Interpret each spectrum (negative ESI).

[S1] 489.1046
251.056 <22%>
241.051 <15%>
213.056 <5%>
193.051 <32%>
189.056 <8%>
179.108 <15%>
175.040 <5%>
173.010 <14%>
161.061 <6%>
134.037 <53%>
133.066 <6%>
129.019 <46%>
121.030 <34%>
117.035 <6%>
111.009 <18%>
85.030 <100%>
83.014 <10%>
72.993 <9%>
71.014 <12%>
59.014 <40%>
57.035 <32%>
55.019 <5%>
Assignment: Ion C23H21O12-, likely [M-H]- of C23H22O12; structure open. Energy setting: 27.5.
Assigned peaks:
  m/z 55.019 C3H3O-
  m/z 57.035 C3H5O-
  m/z 59.014 C2H3O2-
  m/z 71.014 C3H3O2-
  m/z 72.993 C2HO3-
  m/z 83.014 C4H3O2-
  m/z 85.030 C4H5O2-
  m/z 111.009 C5H3O3-
  m/z 117.035 C8H5O-
  m/z 121.030 C7H5O2-
  m/z 129.019 C5H5O4-
  m/z 133.066 C9H9O-
  m/z 134.037 C8H6O2-•
  m/z 161.061 C10H9O2-
  m/z 173.010 C6H5O6-
  m/z 175.040 C10H7O3-
  m/z 179.108 C11H15O2-
  m/z 189.056 C11H9O3-
  m/z 193.051 C10H9O4-
  m/z 213.056 C13H9O3-
  m/z 241.051 C14H9O4-
  m/z 251.056 C12H11O6-

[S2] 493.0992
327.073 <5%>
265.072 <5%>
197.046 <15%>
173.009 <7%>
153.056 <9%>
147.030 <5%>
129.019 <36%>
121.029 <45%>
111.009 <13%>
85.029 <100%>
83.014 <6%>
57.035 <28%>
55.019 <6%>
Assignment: Ion C22H21O13-, likely [M-H]- of C22H22O13; structure open. Energy setting: 27.5.
Assigned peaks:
  m/z 55.019 C3H3O-
  m/z 57.035 C3H5O-
  m/z 83.014 C4H3O2-
  m/z 85.029 C4H5O2-
  m/z 111.009 C5H3O3-
  m/z 121.029 C7H5O2-
  m/z 129.019 C5H5O4-
  m/z 147.030 C5H7O5-
  m/z 153.056 C8H9O3-
  m/z 173.009 C6H5O6-
  m/z 197.046 C9H9O5-
  m/z 265.072 C13H13O6-
  m/z 327.073 C14H15O9-

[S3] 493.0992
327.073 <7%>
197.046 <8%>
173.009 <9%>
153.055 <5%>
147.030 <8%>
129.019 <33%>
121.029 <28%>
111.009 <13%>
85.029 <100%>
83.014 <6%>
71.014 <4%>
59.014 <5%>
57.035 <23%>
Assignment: Ion C22H21O13-, likely [M-H]- of C22H22O13; structure open. Energy setting: 27.5.
Assigned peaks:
  m/z 57.035 C3H5O-
  m/z 59.014 C2H3O2-
  m/z 71.014 C3H3O2-
  m/z 83.014 C4H3O2-
  m/z 85.029 C4H5O2-
  m/z 111.009 C5H3O3-
  m/z 121.029 C7H5O2-
  m/z 129.019 C5H5O4-
  m/z 147.030 C5H7O5-
  m/z 153.055 C8H9O3-
  m/z 173.009 C6H5O6-
  m/z 197.046 C9H9O5-
  m/z 327.073 C14H15O9-

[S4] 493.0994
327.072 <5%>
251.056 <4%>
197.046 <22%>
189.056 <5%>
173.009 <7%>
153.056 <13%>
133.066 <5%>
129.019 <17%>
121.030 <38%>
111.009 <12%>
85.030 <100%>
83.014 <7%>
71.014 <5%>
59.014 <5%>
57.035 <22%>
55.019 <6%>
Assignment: Ion C22H21O13-, likely [M-H]- of C22H22O13; structure open. Energy setting: 27.5.
Assigned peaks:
  m/z 55.019 C3H3O-
  m/z 57.035 C3H5O-
  m/z 59.014 C2H3O2-
  m/z 71.014 C3H3O2-
  m/z 83.014 C4H3O2-
  m/z 85.030 C4H5O2-
  m/z 111.009 C5H3O3-
  m/z 121.030 C7H5O2-
  m/z 129.019 C5H5O4-
  m/z 133.066 C9H9O-
  m/z 153.056 C8H9O3-
  m/z 173.009 C6H5O6-
  m/z 189.056 C11H9O3-
  m/z 197.046 C9H9O5-
  m/z 251.056 C12H11O6-
  m/z 327.072 C14H15O9-

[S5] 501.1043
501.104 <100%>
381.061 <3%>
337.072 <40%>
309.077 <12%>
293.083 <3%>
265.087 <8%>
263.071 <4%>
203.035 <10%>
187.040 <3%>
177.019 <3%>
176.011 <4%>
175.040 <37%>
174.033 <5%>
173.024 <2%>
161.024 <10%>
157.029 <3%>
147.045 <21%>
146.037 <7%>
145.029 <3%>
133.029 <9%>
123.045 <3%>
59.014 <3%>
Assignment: The ion is C24H21O12-. Energy setting: 27.5.
Assigned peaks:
  m/z 59.014 C2H3O2-
  m/z 123.045 C7H7O2-
  m/z 133.029 C8H5O2-
  m/z 145.029 C9H5O2-
  m/z 146.037 C9H6O2-•
  m/z 147.045 C9H7O2-
  m/z 161.024 C9H5O3-
  m/z 174.033 C10H6O3-•
  m/z 175.040 C10H7O3-
  m/z 177.019 C9H5O4-
  m/z 187.040 C11H7O3-
  m/z 203.035 C11H7O4-
  m/z 263.071 C17H11O3-
  m/z 265.087 C17H13O3-
  m/z 293.083 C18H13O4-
  m/z 309.077 C18H13O5-
  m/z 337.072 C19H13O6-
  m/z 381.061 C20H13O8-
  m/z 501.104 C24H21O12- (precursor)

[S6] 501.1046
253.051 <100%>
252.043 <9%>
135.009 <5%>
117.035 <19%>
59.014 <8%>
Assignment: Ion C24H21O12-, likely [M-H]- of C24H22O12; structure open. Energy setting: 27.5.
Assigned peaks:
  m/z 59.014 C2H3O2-
  m/z 117.035 C8H5O-
  m/z 253.051 C15H9O4-
Possible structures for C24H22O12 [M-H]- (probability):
  O=C(O)CC(=O)OCC1OC(Oc2cc(O)c3c(=O)c(-c4ccccc4)coc3c2)C(O)C(O)C1O (5%)
  Malonyldaidzin, O=C(O)CC(=O)OCC1OC(Oc2ccc3c(=O)c(-c4ccc(O)cc4)coc3c2)C(O)C(O)C1O (5%)
  O=C(O)CC(=O)OCC1OC(Oc2cccc3c(=O)c(-c4ccc(O)cc4)coc23)C(O)C(O)C1O (4%)
  other (86%)

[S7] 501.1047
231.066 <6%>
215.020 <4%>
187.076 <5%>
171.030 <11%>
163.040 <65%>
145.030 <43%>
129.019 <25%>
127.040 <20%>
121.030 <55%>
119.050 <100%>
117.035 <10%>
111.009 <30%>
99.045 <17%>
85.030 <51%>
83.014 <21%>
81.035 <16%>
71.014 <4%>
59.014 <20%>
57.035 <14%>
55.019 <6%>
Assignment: Ion C24H21O12-, likely [M-H]- of C24H22O12; structure open. Energy setting: 27.5.
Assigned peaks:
  m/z 55.019 C3H3O-
  m/z 57.035 C3H5O-
  m/z 59.014 C2H3O2-
  m/z 71.014 C3H3O2-
  m/z 81.035 C5H5O-
  m/z 83.014 C4H3O2-
  m/z 85.030 C4H5O2-
  m/z 99.045 C5H7O2-
  m/z 111.009 C5H3O3-
  m/z 117.035 C8H5O-
  m/z 119.050 C8H7O-
  m/z 121.030 C7H5O2-
  m/z 127.040 C6H7O3-
  m/z 129.019 C5H5O4-
  m/z 145.030 C9H5O2-
  m/z 163.040 C9H7O3-
  m/z 171.030 C7H7O5-
  m/z 187.076 C12H11O2-
  m/z 215.020 C8H7O7-
  m/z 231.066 C13H11O4-

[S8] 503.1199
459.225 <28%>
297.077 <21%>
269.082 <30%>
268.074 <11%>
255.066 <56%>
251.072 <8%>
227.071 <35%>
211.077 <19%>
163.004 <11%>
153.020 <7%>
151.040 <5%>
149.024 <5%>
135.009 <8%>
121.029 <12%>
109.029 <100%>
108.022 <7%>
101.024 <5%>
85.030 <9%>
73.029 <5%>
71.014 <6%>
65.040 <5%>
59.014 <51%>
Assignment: Ion C24H23O12-, likely [M-H]- of C24H24O12; structure open. Energy setting: 27.5.
Assigned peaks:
  m/z 59.014 C2H3O2-
  m/z 65.040 C5H5-
  m/z 71.014 C3H3O2-
  m/z 73.029 C3H5O2-
  m/z 85.030 C4H5O2-
  m/z 101.024 C4H5O3-
  m/z 109.029 C6H5O2-
  m/z 121.029 C7H5O2-
  m/z 149.024 C8H5O3-
  m/z 151.040 C8H7O3-
  m/z 153.020 C7H5O4-
  m/z 211.077 C14H11O2-
  m/z 227.071 C14H11O3-
  m/z 251.072 C16H11O3-
  m/z 255.066 C15H11O4-
  m/z 268.074 C16H12O4-•
  m/z 269.082 C16H13O4-
  m/z 297.077 C17H13O5-

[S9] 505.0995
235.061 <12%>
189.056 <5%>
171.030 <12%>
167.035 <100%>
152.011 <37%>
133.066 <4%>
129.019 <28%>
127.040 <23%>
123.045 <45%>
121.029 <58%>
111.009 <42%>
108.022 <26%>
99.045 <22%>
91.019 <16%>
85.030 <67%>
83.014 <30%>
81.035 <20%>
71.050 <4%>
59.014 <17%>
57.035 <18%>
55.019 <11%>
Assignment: Ion C23H21O13-, likely [M-H]- of C23H22O13; structure open. Energy setting: 27.5.
Assigned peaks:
  m/z 55.019 C3H3O-
  m/z 57.035 C3H5O-
  m/z 59.014 C2H3O2-
  m/z 71.050 C4H7O-
  m/z 81.035 C5H5O-
  m/z 83.014 C4H3O2-
  m/z 85.030 C4H5O2-
  m/z 99.045 C5H7O2-
  m/z 108.022 C6H4O2-•
  m/z 111.009 C5H3O3-
  m/z 121.029 C7H5O2-
  m/z 123.045 C7H7O2-
  m/z 127.040 C6H7O3-
  m/z 129.019 C5H5O4-
  m/z 133.066 C9H9O-
  m/z 152.011 C7H4O4-•
  m/z 167.035 C8H7O4-
  m/z 171.030 C7H7O5-
  m/z 189.056 C11H9O3-
  m/z 235.061 C12H11O5-

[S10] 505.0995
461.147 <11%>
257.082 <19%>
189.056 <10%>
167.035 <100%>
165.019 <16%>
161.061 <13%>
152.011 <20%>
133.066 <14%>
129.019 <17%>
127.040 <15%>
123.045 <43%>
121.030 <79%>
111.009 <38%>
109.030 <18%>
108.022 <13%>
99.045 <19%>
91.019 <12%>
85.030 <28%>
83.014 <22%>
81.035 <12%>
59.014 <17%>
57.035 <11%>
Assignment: Ion C23H21O13-, likely [M-H]- of C23H22O13; structure open. Energy setting: 27.5.
Assigned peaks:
  m/z 57.035 C3H5O-
  m/z 59.014 C2H3O2-
  m/z 81.035 C5H5O-
  m/z 83.014 C4H3O2-
  m/z 85.030 C4H5O2-
  m/z 99.045 C5H7O2-
  m/z 108.022 C6H4O2-•
  m/z 109.030 C6H5O2-
  m/z 111.009 C5H3O3-
  m/z 121.030 C7H5O2-
  m/z 123.045 C7H7O2-
  m/z 127.040 C6H7O3-
  m/z 129.019 C5H5O4-
  m/z 133.066 C9H9O-
  m/z 152.011 C7H4O4-•
  m/z 161.061 C10H9O2-
  m/z 165.019 C8H5O4-
  m/z 167.035 C8H7O4-
  m/z 189.056 C11H9O3-
  m/z 257.082 C15H13O4-

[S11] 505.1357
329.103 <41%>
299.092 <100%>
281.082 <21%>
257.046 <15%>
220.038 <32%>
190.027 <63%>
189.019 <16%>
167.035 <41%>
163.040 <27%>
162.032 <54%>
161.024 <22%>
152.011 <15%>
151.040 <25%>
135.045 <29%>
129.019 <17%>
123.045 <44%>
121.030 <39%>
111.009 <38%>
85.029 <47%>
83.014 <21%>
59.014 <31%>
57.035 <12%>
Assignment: Ion formula probably C24H25O12-. Energy setting: 27.5.
Assigned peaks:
  m/z 57.035 C3H5O-
  m/z 59.014 C2H3O2-
  m/z 83.014 C4H3O2-
  m/z 85.029 C4H5O2-
  m/z 111.009 C5H3O3-
  m/z 121.030 C7H5O2-
  m/z 123.045 C7H7O2-
  m/z 129.019 C5H5O4-
  m/z 135.045 C8H7O2-
  m/z 151.040 C8H7O3-
  m/z 152.011 C7H4O4-•
  m/z 161.024 C9H5O3-
  m/z 162.032 C9H6O3-•
  m/z 163.040 C9H7O3-
  m/z 167.035 C8H7O4-
  m/z 190.027 C10H6O4-•
  m/z 220.038 C11H8O5-•
  m/z 257.046 C14H9O5-
  m/z 281.082 C17H13O4-
  m/z 299.092 C17H15O5-
  m/z 329.103 C18H17O6-

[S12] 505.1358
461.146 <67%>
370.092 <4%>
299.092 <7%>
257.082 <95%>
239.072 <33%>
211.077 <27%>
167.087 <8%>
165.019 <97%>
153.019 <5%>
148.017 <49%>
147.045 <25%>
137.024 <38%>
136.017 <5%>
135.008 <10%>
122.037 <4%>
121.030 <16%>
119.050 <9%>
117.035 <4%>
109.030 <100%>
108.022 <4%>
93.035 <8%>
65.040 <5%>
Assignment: Ion C24H25O12-, likely [M-H]- of C24H26O12; structure open. Energy setting: 27.5.
Assigned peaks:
  m/z 65.040 C5H5-
  m/z 93.035 C6H5O-
  m/z 109.030 C6H5O2-
  m/z 117.035 C8H5O-
  m/z 119.050 C8H7O-
  m/z 121.030 C7H5O2-
  m/z 137.024 C7H5O3-
  m/z 147.045 C9H7O2-
  m/z 153.019 C7H5O4-
  m/z 165.019 C8H5O4-
  m/z 167.087 C13H11-
  m/z 211.077 C14H11O2-
  m/z 239.072 C15H11O3-
  m/z 257.082 C15H13O4-
  m/z 299.092 C17H15O5-
  m/z 461.146 C23H25O10- (loss of CO2)

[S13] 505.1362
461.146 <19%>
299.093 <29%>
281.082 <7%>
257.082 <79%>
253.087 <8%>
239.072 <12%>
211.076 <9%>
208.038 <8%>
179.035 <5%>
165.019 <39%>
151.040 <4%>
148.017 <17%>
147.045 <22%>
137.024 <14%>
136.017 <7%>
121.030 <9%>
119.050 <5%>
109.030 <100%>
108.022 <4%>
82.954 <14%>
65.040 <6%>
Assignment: Ion C24H25O12-, likely [M-H]- of C24H26O12; structure open. Energy setting: 27.5.
Assigned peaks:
  m/z 65.040 C5H5-
  m/z 109.030 C6H5O2-
  m/z 119.050 C8H7O-
  m/z 121.030 C7H5O2-
  m/z 137.024 C7H5O3-
  m/z 147.045 C9H7O2-
  m/z 151.040 C8H7O3-
  m/z 165.019 C8H5O4-
  m/z 179.035 C9H7O4-
  m/z 211.076 C14H11O2-
  m/z 239.072 C15H11O3-
  m/z 253.087 C16H13O3-
  m/z 257.082 C15H13O4-
  m/z 281.082 C17H13O4-
  m/z 299.093 C17H15O5-
  m/z 461.146 C23H25O10- (loss of CO2)

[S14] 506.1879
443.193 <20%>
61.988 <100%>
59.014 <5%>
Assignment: Precursor ion composition C21H32NO13-; no structure assigned. Energy setting: 27.5.
Assigned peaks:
  m/z 59.014 C2H3O2-

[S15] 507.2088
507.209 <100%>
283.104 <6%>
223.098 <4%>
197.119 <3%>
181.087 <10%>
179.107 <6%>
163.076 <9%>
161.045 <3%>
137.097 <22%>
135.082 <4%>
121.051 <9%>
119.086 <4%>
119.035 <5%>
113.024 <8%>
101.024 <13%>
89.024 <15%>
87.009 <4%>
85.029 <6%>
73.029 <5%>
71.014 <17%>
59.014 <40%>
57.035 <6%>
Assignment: Ion C22H35O13-, likely [M-H]- of C22H36O13; structure open. Energy setting: 27.5.
Assigned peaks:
  m/z 57.035 C3H5O-
  m/z 59.014 C2H3O2-
  m/z 71.014 C3H3O2-
  m/z 73.029 C3H5O2-
  m/z 85.029 C4H5O2-
  m/z 87.009 C3H3O3-
  m/z 89.024 C3H5O3-
  m/z 101.024 C4H5O3-
  m/z 113.024 C5H5O3-
  m/z 119.035 C4H7O4-
  m/z 119.086 C9H11-
  m/z 121.051 C4H9O4-
  m/z 135.082 C9H11O-
  m/z 137.097 C9H13O-
  m/z 161.045 C6H9O5-
  m/z 163.076 C10H11O2-
  m/z 179.107 C11H15O2-
  m/z 181.087 C10H13O3-
  m/z 197.119 C11H17O3-
  m/z 223.098 C12H15O4-
  m/z 283.104 C10H19O9-
  m/z 507.209 C22H35O13- (precursor)

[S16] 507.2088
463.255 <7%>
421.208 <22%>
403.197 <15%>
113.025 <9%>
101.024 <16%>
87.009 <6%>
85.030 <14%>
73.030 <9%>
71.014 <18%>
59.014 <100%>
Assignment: The ion is C22H35O13-. Energy setting: 27.5.
Assigned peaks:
  m/z 59.014 C2H3O2-
  m/z 71.014 C3H3O2-
  m/z 73.030 C3H5O2-
  m/z 85.030 C4H5O2-
  m/z 87.009 C3H3O3-
  m/z 101.024 C4H5O3-
  m/z 113.025 C5H5O3-
  m/z 403.197 C19H31O9-
  m/z 421.208 C19H33O10- (loss of C3H2O3)

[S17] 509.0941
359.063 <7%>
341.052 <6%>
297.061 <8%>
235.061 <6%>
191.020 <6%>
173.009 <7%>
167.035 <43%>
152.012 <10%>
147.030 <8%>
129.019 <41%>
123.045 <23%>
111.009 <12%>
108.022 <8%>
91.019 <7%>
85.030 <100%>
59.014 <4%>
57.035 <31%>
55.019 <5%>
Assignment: Ion C22H21O14-, likely [M-H]- of C22H22O14; structure open. Energy setting: 27.5.
Assigned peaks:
  m/z 55.019 C3H3O-
  m/z 57.035 C3H5O-
  m/z 59.014 C2H3O2-
  m/z 85.030 C4H5O2-
  m/z 111.009 C5H3O3-
  m/z 123.045 C7H7O2-
  m/z 129.019 C5H5O4-
  m/z 147.030 C5H7O5-
  m/z 167.035 C8H7O4-
  m/z 173.009 C6H5O6-
  m/z 191.020 C6H7O7-
  m/z 235.061 C12H11O5-
  m/z 297.061 C13H13O8-
  m/z 341.052 C14H13O10-
  m/z 359.063 C14H15O11-
Possible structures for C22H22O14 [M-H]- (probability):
  COc1cc(C(=O)OC(C(=O)O)C(O)C(O)C(OC(=O)c2ccc(O)c(OC)c2)C(=O)O)ccc1O (in silico) (12%)
  COc1cc(C(=O)OC(C(=O)O)C(O)C(OC(=O)c2ccc(O)c(OC)c2)C(O)C(=O)O)ccc1O (in silico) (7%)
  other (81%)

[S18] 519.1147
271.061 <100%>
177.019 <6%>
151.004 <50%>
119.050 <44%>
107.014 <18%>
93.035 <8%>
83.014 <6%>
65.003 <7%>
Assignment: The ion is C24H23O13-. Energy setting: 27.5.
Assigned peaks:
  m/z 65.003 C4HO-
  m/z 83.014 C4H3O2-
  m/z 93.035 C6H5O-
  m/z 119.050 C8H7O-
  m/z 177.019 C9H5O4-
  m/z 271.061 C15H11O5-

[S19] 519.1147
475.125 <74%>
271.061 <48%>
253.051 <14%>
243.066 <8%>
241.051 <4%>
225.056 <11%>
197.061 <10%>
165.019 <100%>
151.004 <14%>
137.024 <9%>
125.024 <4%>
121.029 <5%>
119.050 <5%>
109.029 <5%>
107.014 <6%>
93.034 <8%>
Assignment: The ion is C24H23O13-. Energy setting: 27.5.
Assigned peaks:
  m/z 93.034 C6H5O-
  m/z 109.029 C6H5O2-
  m/z 119.050 C8H7O-
  m/z 121.029 C7H5O2-
  m/z 125.024 C6H5O3-
  m/z 137.024 C7H5O3-
  m/z 165.019 C8H5O4-
  m/z 197.061 C13H9O2-
  m/z 225.056 C14H9O3-
  m/z 241.051 C14H9O4-
  m/z 243.066 C14H11O4-
  m/z 253.051 C15H9O4-
  m/z 271.061 C15H11O5-
  m/z 475.125 C23H23O11- (loss of CO2)

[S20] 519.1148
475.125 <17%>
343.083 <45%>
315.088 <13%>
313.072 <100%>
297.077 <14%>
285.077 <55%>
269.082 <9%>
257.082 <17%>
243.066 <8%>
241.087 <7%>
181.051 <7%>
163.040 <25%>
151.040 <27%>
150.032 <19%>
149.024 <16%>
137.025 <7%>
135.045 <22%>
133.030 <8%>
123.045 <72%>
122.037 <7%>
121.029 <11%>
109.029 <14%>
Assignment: The ion is C24H23O13-. Energy setting: 27.5.
Assigned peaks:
  m/z 109.029 C6H5O2-
  m/z 121.029 C7H5O2-
  m/z 123.045 C7H7O2-
  m/z 133.030 C8H5O2-
  m/z 135.045 C8H7O2-
  m/z 137.025 C7H5O3-
  m/z 149.024 C8H5O3-
  m/z 150.032 C8H6O3-•
  m/z 151.040 C8H7O3-
  m/z 163.040 C9H7O3-
  m/z 181.051 C9H9O4-
  m/z 241.087 C15H13O3-
  m/z 243.066 C14H11O4-
  m/z 257.082 C15H13O4-
  m/z 269.082 C16H13O4-
  m/z 285.077 C16H13O5-
  m/z 297.077 C17H13O5-
  m/z 313.072 C17H13O6-
  m/z 315.088 C17H15O6-
  m/z 343.083 C18H15O7-
  m/z 475.125 C23H23O11- (loss of CO2)

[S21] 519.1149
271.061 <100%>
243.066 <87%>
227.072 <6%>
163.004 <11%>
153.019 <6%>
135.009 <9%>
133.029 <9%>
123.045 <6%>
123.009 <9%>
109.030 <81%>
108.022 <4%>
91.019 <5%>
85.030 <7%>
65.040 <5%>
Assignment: The ion is C24H23O13-. Energy setting: 27.5.
Assigned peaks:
  m/z 65.040 C5H5-
  m/z 85.030 C4H5O2-
  m/z 109.030 C6H5O2-
  m/z 123.045 C7H7O2-
  m/z 133.029 C8H5O2-
  m/z 153.019 C7H5O4-
  m/z 227.072 C14H11O3-
  m/z 243.066 C14H11O4-
  m/z 271.061 C15H11O5-

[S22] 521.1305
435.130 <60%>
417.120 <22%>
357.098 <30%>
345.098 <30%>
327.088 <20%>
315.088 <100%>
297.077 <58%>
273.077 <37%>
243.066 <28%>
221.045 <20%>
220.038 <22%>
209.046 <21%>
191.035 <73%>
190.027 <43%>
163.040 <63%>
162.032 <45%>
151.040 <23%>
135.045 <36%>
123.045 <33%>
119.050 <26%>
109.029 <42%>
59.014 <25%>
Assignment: The ion is C24H25O13-. Energy setting: 27.5.
Assigned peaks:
  m/z 59.014 C2H3O2-
  m/z 109.029 C6H5O2-
  m/z 119.050 C8H7O-
  m/z 123.045 C7H7O2-
  m/z 135.045 C8H7O2-
  m/z 151.040 C8H7O3-
  m/z 162.032 C9H6O3-•
  m/z 163.040 C9H7O3-
  m/z 190.027 C10H6O4-•
  m/z 191.035 C10H7O4-
  m/z 209.046 C10H9O5-
  m/z 220.038 C11H8O5-•
  m/z 221.045 C11H9O5-
  m/z 243.066 C14H11O4-
  m/z 273.077 C15H13O5-
  m/z 297.077 C17H13O5-
  m/z 315.088 C17H15O6-
  m/z 327.088 C18H15O6-
  m/z 345.098 C18H17O7-
  m/z 357.098 C19H17O7-
  m/z 435.130 C21H23O10- (loss of C3H2O3)

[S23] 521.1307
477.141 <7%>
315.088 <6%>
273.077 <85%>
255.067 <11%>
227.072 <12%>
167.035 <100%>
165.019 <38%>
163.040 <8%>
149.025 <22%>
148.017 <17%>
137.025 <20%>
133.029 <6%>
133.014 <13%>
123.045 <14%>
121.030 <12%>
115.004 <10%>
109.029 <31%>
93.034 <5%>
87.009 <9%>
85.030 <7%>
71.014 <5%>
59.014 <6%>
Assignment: The ion is C24H25O13-. Energy setting: 27.5.
Assigned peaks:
  m/z 59.014 C2H3O2-
  m/z 71.014 C3H3O2-
  m/z 85.030 C4H5O2-
  m/z 87.009 C3H3O3-
  m/z 93.034 C6H5O-
  m/z 109.029 C6H5O2-
  m/z 115.004 C4H3O4-
  m/z 121.030 C7H5O2-
  m/z 123.045 C7H7O2-
  m/z 133.014 C4H5O5-
  m/z 133.029 C8H5O2-
  m/z 137.025 C7H5O3-
  m/z 149.025 C8H5O3-
  m/z 163.040 C9H7O3-
  m/z 165.019 C8H5O4-
  m/z 167.035 C8H7O4-
  m/z 227.072 C14H11O3-
  m/z 255.067 C15H11O4-
  m/z 273.077 C15H13O5-
  m/z 315.088 C17H15O6-
  m/z 477.141 C23H25O11- (loss of CO2)

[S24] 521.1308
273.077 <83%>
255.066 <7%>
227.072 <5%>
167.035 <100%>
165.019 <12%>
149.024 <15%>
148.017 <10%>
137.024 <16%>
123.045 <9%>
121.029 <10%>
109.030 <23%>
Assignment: The ion is C24H25O13-. Energy setting: 27.5.
Assigned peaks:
  m/z 109.030 C6H5O2-
  m/z 121.029 C7H5O2-
  m/z 123.045 C7H7O2-
  m/z 137.024 C7H5O3-
  m/z 149.024 C8H5O3-
  m/z 165.019 C8H5O4-
  m/z 167.035 C8H7O4-
  m/z 227.072 C14H11O3-
  m/z 255.066 C15H11O4-
  m/z 273.077 C15H13O5-

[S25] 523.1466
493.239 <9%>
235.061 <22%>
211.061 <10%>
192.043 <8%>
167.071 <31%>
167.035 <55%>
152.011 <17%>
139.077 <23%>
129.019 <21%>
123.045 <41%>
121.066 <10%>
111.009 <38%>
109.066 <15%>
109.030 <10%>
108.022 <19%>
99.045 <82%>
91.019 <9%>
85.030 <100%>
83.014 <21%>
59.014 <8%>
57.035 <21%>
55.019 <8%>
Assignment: Ion C24H27O13-, likely [M-H]- of C24H28O13; structure open. Energy setting: 27.5.
Assigned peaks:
  m/z 55.019 C3H3O-
  m/z 57.035 C3H5O-
  m/z 59.014 C2H3O2-
  m/z 83.014 C4H3O2-
  m/z 85.030 C4H5O2-
  m/z 99.045 C5H7O2-
  m/z 108.022 C6H4O2-•
  m/z 109.030 C6H5O2-
  m/z 109.066 C7H9O-
  m/z 111.009 C5H3O3-
  m/z 121.066 C8H9O-
  m/z 123.045 C7H7O2-
  m/z 129.019 C5H5O4-
  m/z 139.077 C8H11O2-
  m/z 152.011 C7H4O4-•
  m/z 167.035 C8H7O4-
  m/z 167.071 C9H11O3-
  m/z 211.061 C10H11O5-
  m/z 235.061 C12H11O5-

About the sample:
Source given for the study: Glycine max
Mass spectrometer: Q Exactive
Dataset: Reference metabolome of Glycine max, several tissues, redundant spectra removed
